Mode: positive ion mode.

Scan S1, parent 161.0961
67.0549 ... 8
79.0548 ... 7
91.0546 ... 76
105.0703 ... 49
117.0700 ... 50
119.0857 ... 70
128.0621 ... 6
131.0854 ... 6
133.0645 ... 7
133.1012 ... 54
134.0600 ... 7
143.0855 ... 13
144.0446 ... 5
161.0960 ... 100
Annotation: Ion formula C11H13O+; adduct and structure open. RT = 2.7 min.
Peak assignments: 161.0960 precursor | 143.0855 C11H11+ (H2O lost) | 133.1012 C10H13+ (CO lost) | 133.0645 C9H9O+ (C2H4 lost) | 131.0854 C10H11+ (CH2O lost) | 119.0857 C9H11+ (C2H2O lost) | 117.0700 C9H9+ (C2H4O lost) | 105.0703 C8H9+ (C3H4O lost) | 91.0546 C7H7+ (C4H6O lost) | 79.0548 C6H7+ (C5H6O lost) | 67.0549 C5H7+ (C6H6O lost)

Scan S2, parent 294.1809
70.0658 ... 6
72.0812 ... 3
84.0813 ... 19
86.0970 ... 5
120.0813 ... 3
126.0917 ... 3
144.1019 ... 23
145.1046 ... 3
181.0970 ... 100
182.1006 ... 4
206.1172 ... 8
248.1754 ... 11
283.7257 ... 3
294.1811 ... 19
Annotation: Tentative composition C15H24N3O3+. RT = 2.7 min.
Peak assignments: 294.1811 precursor | 248.1754 C14H22N3O+ (CH2O2 lost) | 206.1172 C12H16NO2+ (C3H8N2O lost) | 181.0970 C9H13N2O2+ | 144.1019 C7H14NO2+ | 86.0970 C5H12N+ | 84.0813 C5H10N+ | 70.0658 C4H8N+

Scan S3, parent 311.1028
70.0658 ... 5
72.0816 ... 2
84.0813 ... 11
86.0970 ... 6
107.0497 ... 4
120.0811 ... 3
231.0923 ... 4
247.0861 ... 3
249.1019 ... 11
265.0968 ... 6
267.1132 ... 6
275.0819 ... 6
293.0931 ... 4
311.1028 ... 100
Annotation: Formula C17H14N2O4 ([M+H]+), rings plus double bonds: 12. No structure assigned. RT = 2.8 min.
Peak assignments: 311.1028 precursor | 293.0931 C17H13N2O3+ (H2O lost) | 275.0819 C17H11N2O2+ (2 H2O lost) | 267.1132 C16H15N2O2+ (CO2 lost) | 265.0968 C16H13N2O2+ (CH2O2 lost) | 249.1019 C16H13N2O+ (CH2O3 lost) | 247.0861 C16H11N2O+ (CH2O2 + H2O lost) | 231.0923 C16H11N2+ (CH4O4 lost) | 120.0811 C8H10N+ | 107.0497 C7H7O+ | 70.0658 C4H8N+

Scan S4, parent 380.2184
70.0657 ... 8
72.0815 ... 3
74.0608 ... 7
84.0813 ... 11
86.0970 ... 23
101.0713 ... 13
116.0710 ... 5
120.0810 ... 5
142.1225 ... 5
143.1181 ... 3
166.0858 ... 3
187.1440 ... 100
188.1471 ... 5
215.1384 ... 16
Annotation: Ion C19H30N3O5+, likely [M+H]+ of C19H29N3O5; structure open. RT = 2.8 min.
Candidates for C19H29N3O5 [M+H]+, with the chance of each: Thr-Ile-Phe, CCC(C)C(NC(=O)C(N)C(C)O)C(=O)NC(Cc1ccccc1)C(=O)O 0.44 | Thr-Leu-Phe, CC(C)CC(NC(=O)C(N)C(C)O)C(=O)NC(Cc1ccccc1)C(=O)O 0.07 | none of these 0.49
Peak assignments: 215.1384 C10H19N2O3+ | 187.1440 C9H19N2O2+ | 142.1225 C8H16NO+ | 120.0810 C8H10N+ | 116.0710 C5H10NO2+ | 101.0713 C4H9N2O+ | 86.0970 C5H12N+ | 84.0813 C5H10N+ | 74.0608 C3H8NO+ | 70.0657 C4H8N+

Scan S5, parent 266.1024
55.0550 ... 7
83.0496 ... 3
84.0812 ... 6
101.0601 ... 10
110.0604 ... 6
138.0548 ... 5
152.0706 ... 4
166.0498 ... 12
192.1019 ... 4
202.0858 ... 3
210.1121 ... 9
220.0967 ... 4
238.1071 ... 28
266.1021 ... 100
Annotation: Ion formula C13H16NO5+; adduct and structure open. RT = 2.9 min.
Peak assignments: 266.1021 precursor | 238.1071 C12H16NO4+ (CO lost) | 220.0967 C12H14NO3+ (CH2O2 lost) | 210.1121 C11H16NO3+ (C2O2 lost) | 202.0858 C12H12NO2+ (CH2O2 + H2O lost) | 192.1019 C11H14NO2+ (C2H2O3 lost) | 166.0498 C8H8NO3+ | 152.0706 C8H10NO2+ | 138.0548 C7H8NO2+ | 110.0604 C6H8NO+ | 101.0601 C5H9O2+ | 84.0812 C5H10N+ | 83.0496 C5H7O+ | 55.0550 C4H7+

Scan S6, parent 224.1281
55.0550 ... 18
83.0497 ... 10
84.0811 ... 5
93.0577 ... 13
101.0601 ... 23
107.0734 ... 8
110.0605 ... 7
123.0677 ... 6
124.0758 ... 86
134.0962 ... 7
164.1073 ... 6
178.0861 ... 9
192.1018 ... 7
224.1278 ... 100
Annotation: Ion formula C12H18NO3+; adduct and structure open. RT = 2.9 min.
Peak assignments: 224.1278 precursor | 192.1018 C11H14NO2+ (CH4O lost) | 178.0861 C10H12NO2+ (C2H6O lost) | 164.1073 C10H14NO+ (C2H4O2 lost) | 134.0962 C9H12N+ (C3H6O3 lost) | 124.0758 C7H10NO+ | 110.0605 C6H8NO+ | 101.0601 C5H9O2+ | 93.0577 C6H7N+• | 84.0811 C5H10N+ | 83.0497 C5H7O+ | 55.0550 C4H7+

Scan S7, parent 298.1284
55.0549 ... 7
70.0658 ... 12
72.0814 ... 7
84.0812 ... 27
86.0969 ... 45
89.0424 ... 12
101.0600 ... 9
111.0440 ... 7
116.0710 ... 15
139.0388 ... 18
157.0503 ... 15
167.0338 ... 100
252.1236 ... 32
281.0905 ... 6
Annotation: Ion C14H20NO6+, likely [M+H]+ of C14H19NO6; structure open. RT = 2.9 min.
Peak assignments: 252.1236 C13H18NO4+ (CH2O2 lost) | 167.0338 C8H7O4+ | 157.0503 C7H9O4+ | 139.0388 C7H7O3+ | 116.0710 C5H10NO2+ | 111.0440 C6H7O2+ | 101.0600 C5H9O2+ | 86.0969 C5H12N+ | 84.0812 C5H10N+ | 72.0814 C4H10N+ | 70.0658 C4H8N+ | 55.0549 C4H7+

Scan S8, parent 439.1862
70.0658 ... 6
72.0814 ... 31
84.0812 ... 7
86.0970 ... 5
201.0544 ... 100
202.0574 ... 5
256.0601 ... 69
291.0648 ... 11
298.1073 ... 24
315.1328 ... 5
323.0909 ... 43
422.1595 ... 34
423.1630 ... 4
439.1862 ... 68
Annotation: Tentative composition C24H27N2O6+. RT = 3.0 min.
Peak assignments: 439.1862 precursor | 422.1595 C24H24NO6+ (NH3 lost) | 323.0909 C19H15O5+ | 298.1073 C17H16NO4+ | 291.0648 C18H11O4+ | 256.0601 C14H10NO4+ | 201.0544 C12H9O3+ | 86.0970 C5H12N+ | 84.0812 C5H10N+ | 72.0814 C4H10N+ | 70.0658 C4H8N+

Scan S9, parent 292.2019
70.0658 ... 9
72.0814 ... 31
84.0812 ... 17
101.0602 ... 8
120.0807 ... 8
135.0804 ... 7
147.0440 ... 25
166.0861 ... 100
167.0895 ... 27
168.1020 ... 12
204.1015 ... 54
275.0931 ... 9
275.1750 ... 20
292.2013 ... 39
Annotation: Ion formula C16H26N3O2+; adduct and structure open. RT = 3.0 min.
Peak assignments: 292.2013 precursor | 275.1750 C16H23N2O2+ (NH3 lost) | 204.1015 C12H14NO2+ (C4H12N2 lost) | 168.1020 C9H14NO2+ | 166.0861 C9H12NO2+ | 147.0440 C9H7O2+ | 135.0804 C9H11O+ | 120.0807 C8H10N+ | 101.0602 C5H9O2+ | 84.0812 C5H10N+ | 72.0814 C4H10N+ | 70.0658 C4H8N+

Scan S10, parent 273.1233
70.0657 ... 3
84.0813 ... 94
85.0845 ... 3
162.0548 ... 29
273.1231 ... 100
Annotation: Tentative composition C15H17N2O3+. RT = 3.0 min.
Candidates for C15H16N2O3 [M+H]+, with the chance of each: N-(2-oxochromen-6-yl)piperidine-2-carboxamide, O=C(Nc1ccc2oc(=O)ccc2c1)C1CCCCN1 0.07 | 1-oxo-2-[(3S)-2-oxoazepan-3-yl]-3H-isoindole-4-carbaldehyde, O=Cc1cccc2c1CN(C1CCCCNC1=O)C2=O 0.04 | 4-methyl-2-[(3S)-2-oxoazepan-3-yl]isoindole-1,3-dione, Cc1cccc2c1C(=O)N(C1CCCCNC1=O)C2=O 0.03 | none of these 0.86
Peak assignments: 273.1231 precursor | 162.0548 C9H8NO2+ | 84.0813 C5H10N+

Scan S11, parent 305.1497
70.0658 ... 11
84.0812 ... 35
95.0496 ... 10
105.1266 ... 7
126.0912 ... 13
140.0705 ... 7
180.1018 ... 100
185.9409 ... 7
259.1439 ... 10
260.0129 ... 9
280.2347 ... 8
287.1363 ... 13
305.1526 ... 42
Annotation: Tentative composition C16H21N2O4+. RT = 3.1 min.
Peak assignments: 305.1526 precursor | 259.1439 C15H19N2O2+ (CH2O2 lost) | 180.1018 C10H14NO2+ | 140.0705 C7H10NO2+ | 126.0912 C7H12NO+ | 95.0496 C6H7O+ | 84.0812 C5H10N+ | 70.0658 C4H8N+

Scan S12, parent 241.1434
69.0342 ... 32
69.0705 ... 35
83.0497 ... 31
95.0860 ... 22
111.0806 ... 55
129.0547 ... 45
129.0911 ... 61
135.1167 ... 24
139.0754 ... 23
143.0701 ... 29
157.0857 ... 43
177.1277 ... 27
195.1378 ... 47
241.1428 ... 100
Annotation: C13H21O4+ fits the precursor and fragments; [M+H]+ of C13H20O4. Structure not assigned. RT = 3.1 min.
Peak assignments: 241.1428 precursor | 195.1378 C12H19O2+ (CH2O2 lost) | 177.1277 C12H17O+ (CH2O2 + H2O lost) | 157.0857 C8H13O3+ (C5H8O lost) | 143.0701 C7H11O3+ (C6H10O lost) | 139.0754 C8H11O2+ | 135.1167 C10H15+ | 129.0911 C7H13O2+ | 129.0547 C6H9O3+ | 111.0806 C7H11O+ | 95.0860 C7H11+ | 83.0497 C5H7O+ | 69.0705 C5H9+ | 69.0342 C4H5O+

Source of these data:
Organism: Rattus norvegicus
MS platform: Q Exactive
Method: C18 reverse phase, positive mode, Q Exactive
Extract: methanol-water methanol-water (1:1)
Strain: Sprague Dawley
Latitude and longitude as deposited: 42.06 N, 87.67 W
Material: feces
Time: time point 1
Treatment: prebiotic diet (GOS and polydextrose)
Project: ONR Primary - Stool and Plasma
